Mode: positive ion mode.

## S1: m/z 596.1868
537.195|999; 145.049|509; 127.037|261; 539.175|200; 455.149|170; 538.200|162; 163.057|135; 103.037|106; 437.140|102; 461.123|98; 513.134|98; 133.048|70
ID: Unassigned. It comes off at 212 s.

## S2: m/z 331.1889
215.105|999 C14H15O2+; 285.184|595 C19H25O2+; 267.172|309 C19H23O+; 225.125|260 C16H17O+; 243.136|249 C16H19O2+; 173.058|229 C11H9O2+; 191.105|229 C12H15O2+; 197.094|206 C14H13O+; 229.119|188 C15H17O2+; 217.120|120 C14H17O2+; 216.109|113; 205.119|111 C13H17O2+; 286.186|104; 149.057|102
ID: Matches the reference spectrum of carnosol. Formula C20H26O4, ion [M+H]+, structure c1(O)c(O)c(C(C)C)cc2c1C13CCCC(C)(C)C1CC2OC3=O. Compound class: Prenol lipids. It comes off at 398 s.

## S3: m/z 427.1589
121.063|999 C8H9O+; 127.038|908 C6H7O3+; 99.043|401 C5H7O2+; 103.039|387 C4H7O3+; 109.028|308 C6H5O2+; 85.028|231 C4H5O2+; 122.065|126; 128.040|104; 93.069|102 C7H9+; 187.067|100; 81.036|96; 145.052|57; 163.073|55 C10H11O2+; 220.064|52
ID: Ion formula C20H27O10+; adduct and structure open. Confidence 1.00. It comes off at 211 s.
Possible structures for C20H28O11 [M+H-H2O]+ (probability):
- CC(O)(CC(=O)O)CC(=O)OCC1OC(Oc2ccc(CCO)cc2)C(O)C(O)C1O: 0.21
- not listed: 0.79

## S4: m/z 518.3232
184.072|999 C5H15NO4P+; 518.324|221 C26H49NO7P+ precursor; 104.105|175 C5H14NO+; 500.314|76; 185.076|69; 124.999|43 C2H6O4P+
ID: Lipid: LPC 18:3 (C26H48NO7P, [M+H]+). It comes off at 390 s.

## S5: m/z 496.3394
184.071|999 C5H15NO4P+; 104.106|206 C5H14NO+; 496.339|180 C24H51NO7P+ precursor; 124.998|67 C2H6O4P+; 185.075|64; 313.272|51 C19H37O3+
ID: LPC 16:0, C24H50NO7P, [M+H]+; lysophosphatidylcholine by its class-specific fragments. It comes off at 421 s.

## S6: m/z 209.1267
161.105|999 C10H13N2+; 149.106|298 C9H13N2+; 135.090|245 C8H11N2+; 150.114|183; 137.105|126 C8H13N2+; 146.083|105; 162.107|103; 178.111|72; 136.096|69; 209.125|56 C11H17N2O2+ precursor; 163.122|53 C10H15N2+; 163.086|41 C9H11N2O+
ID: Ion formula C11H17N2O2+; adduct and structure open. Confidence 0.99. It comes off at 205 s.

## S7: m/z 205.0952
118.064|999 C8H8N+ (*c1c[nH]c2ccccc12); 146.058|959 C9H8NO+; 143.071|483; 144.078|382; 132.079|283 C9H10N+ (*Cc1c[nH]c2ccccc12); 142.062|263; 170.058|187 C11H8NO+; 130.062|171; 115.054|165 C9H7+; 159.089|152 C10H11N2+ tryptophan immonium; 117.058|141; 188.069|129 C11H10NO2+; 147.063|87; 91.053|65 C7H7+
ID: Tryptophan, C11H12N2O2, [M+H]+, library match (level 2). SMILES NC(Cc1c[nH]c2ccccc12)C(=O)O. (Indoles and derivatives). It comes off at 53 s.

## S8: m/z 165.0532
91.053|999 C7H7+; 119.047|924 C8H7O+; 147.041|724; 148.046|137; 92.056|80; 120.052|71; 65.038|49 C5H5+; 95.045|43
ID: Ion formula C9H9O3+; adduct and structure open. Class: Cinnamic acids and derivatives. Confidence 1.00. It comes off at 191 s.

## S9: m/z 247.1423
146.058|999 C9H8NO+; 118.064|422 C8H8N+; 188.069|361 C11H10NO2+; 144.079|346 C10H10N+; 170.058|145 C11H8NO+; 143.071|132; 147.061|78; 142.064|66 C10H8N+
ID: Ion formula C14H19N2O2+; adduct and structure open. Class: Carboxylic acids and derivatives. Confidence 1.00. It comes off at 77 s.

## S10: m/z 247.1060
159.090|999 C10H11N2+ tryptophan immonium; 146.058|780 C9H8NO+; 132.079|547 C9H10N+ (*Cc1c[nH]c2ccccc12); 188.069|474 C11H10NO2+ (*C(Cc1c[nH]c2ccccc12)C(=O)O); 130.064|377 C9H8N+ indolylmethyl (quinolinium); 170.058|377 C11H8NO+; 144.079|250 C10H10N+; 142.063|241 C10H8N+; 118.064|219 C8H8N+ (*c1c[nH]c2ccccc12); 143.070|112 C7H11O3+; 160.092|100; 158.082|59; 117.055|55; 147.061|50
ID: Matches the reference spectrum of N-Acetyltryptophan. Formula C13H14N2O3, ion [M+H]+, structure CC(O)=NC(Cc1c[nH]c2ccccc12)C(=O)O. Belongs to Organic acids and derivatives > Carboxylic acids and derivatives. It comes off at 219 s.

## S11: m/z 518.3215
459.247|999 C21H41NaO7P+; 104.106|344 C5H14NO+; 460.250|236; 313.272|193 C19H37O3+; 146.980|189 C2H5NaO4P+; 518.321|150; 314.275|46
ID: Level 3: C24H50NO7P | [M+Na]+ | LPC 16:0 or isomer. Belongs to lysophosphatidylcholine. It comes off at 421 s.

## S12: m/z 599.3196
339.288|999 C21H39O3+; 340.291|241; 155.009|127 C3H8O5P+; 265.251|47 C18H33O+
ID: Likely formula C27H51O12P ([M+H]+, ion C27H52O12P+). Class: Glycerophospholipids. Confidence 0.99. It comes off at 413 s.

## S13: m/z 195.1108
149.105|999 C9H13N2+; 123.090|299 C7H11N2+; 122.082|218; 121.073|168; 107.058|115 C6H7N2+; 135.089|97 C8H11N2+; 136.097|95; 150.108|87; 135.042|51 C8H7O2+; 177.099|46 C10H13N2O+; 138.065|45; 195.107|41; 139.084|40 C7H11N2O+
ID: Likely formula C10H14N2O2 ([M+H]+, ion C10H15N2O2+). Class: Diazines. Confidence 0.96. It comes off at 190 s.
Possible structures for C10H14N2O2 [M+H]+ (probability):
- 4-(5,6-dimethylpyrazin-2-yl)butanoic acid, Cc1ncc(CCCC(=O)O)nc1C: 0.10
- Cc1cnc(C)c(CCCC(=O)O)n1 (in silico): 0.07
- Cc1cnc(CCCC(=O)O)c(C)n1 (in silico): 0.04
- not listed: 0.79

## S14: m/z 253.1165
211.106|999 C10H15N2O3+; 147.089|263; 239.102|232 C11H15N2O4+; 193.096|218 C10H13N2O2+; 212.110|125; 180.089|92; 221.090|92 C11H13N2O3+; 93.042|88; 165.104|67; 132.067|55
ID: Likely formula C12H16N2O4 ([M+H]+, ion C12H17N2O4+). Confidence 0.97. It comes off at 236 s.
Possible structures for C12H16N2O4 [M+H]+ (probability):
- COC(=O)c1ccc(NC(C(=O)O)C(C)C)cn1 (in silico): 0.18
- COC(=O)c1cc(NC(C(=O)O)C(C)C)ccn1: 0.04
- not listed: 0.78

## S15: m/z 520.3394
184.071|999 C5H15NO4P+; 104.106|221 C5H14NO+; 520.340|166 C26H51NO7P+ precursor; 185.074|63; 124.998|59 C2H6O4P+
ID: LPC 18:2, C26H50NO7P, [M+H]+; lysophosphatidylcholine by its class-specific fragments. It comes off at 409 s.

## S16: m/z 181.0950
133.074|999 C8H9N2+; 121.074|414 C7H9N2+; 122.082|214; 135.090|146 C8H11N2+; 134.077|108; 107.059|46 C6H7N2+
ID: Ion formula C9H13N2O2+; adduct and structure open. Confidence 1.00. It comes off at 61 s.

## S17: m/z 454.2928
313.272|999 C19H37O3+; 314.276|195; 282.278|169 C18H36NO+; 155.009|49 C3H8O5P+; 95.086|40
ID: Lipid: LPE 16:0 (C21H44NO7P, [M+H]+). It comes off at 418 s.

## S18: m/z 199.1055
135.090|999 C8H11N2+; 121.075|766 C7H9N2+; 109.074|693 C6H9N2+; 133.074|650 C8H9N2+; 163.084|450 C9H11N2O+; 108.067|355; 145.075|224 C9H9N2+; 137.069|215 C7H9N2O+; 107.059|168 C6H7N2+; 122.078|167; 181.094|161 C9H13N2O2+; 136.092|150; 118.062|128; 125.070|115 C6H9N2O+
ID: Likely formula C9H14N2O3 ([M+H]+, ion C9H15N2O3+). Class: Diazines. Confidence 1.00. It comes off at 29 s.
Possible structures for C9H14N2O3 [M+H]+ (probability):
- 2-Methyl-3-(2',3',4'-trihydroxybutyl)pyrazine, Cc1nccnc1CC(O)C(O)CO: 0.36
- 4-(6-methylpyrazin-2-yl)butane-1,2,3-triol, Cc1cncc(CC(O)C(O)CO)n1: 0.17
- not listed: 0.47

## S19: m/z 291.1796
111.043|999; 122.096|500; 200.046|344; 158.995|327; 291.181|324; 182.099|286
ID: Not annotated. It comes off at 27 s.

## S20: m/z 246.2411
246.242|999 C14H32NO2+ precursor; 228.231|158 C14H30NO+; 88.074|114; 106.085|83; 102.091|56; 202.219|35
ID: Ion formula C14H32NO2+; adduct and structure open. Confidence 1.00. It comes off at 303 s.

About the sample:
Source given for the study: food metagenome
MS platform: maXis
Preparation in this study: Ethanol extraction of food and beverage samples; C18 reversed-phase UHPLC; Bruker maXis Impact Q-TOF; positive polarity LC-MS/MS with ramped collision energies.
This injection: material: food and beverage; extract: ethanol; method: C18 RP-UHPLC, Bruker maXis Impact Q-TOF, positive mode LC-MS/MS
Title: Global Foodomics dataset 3500
Accession: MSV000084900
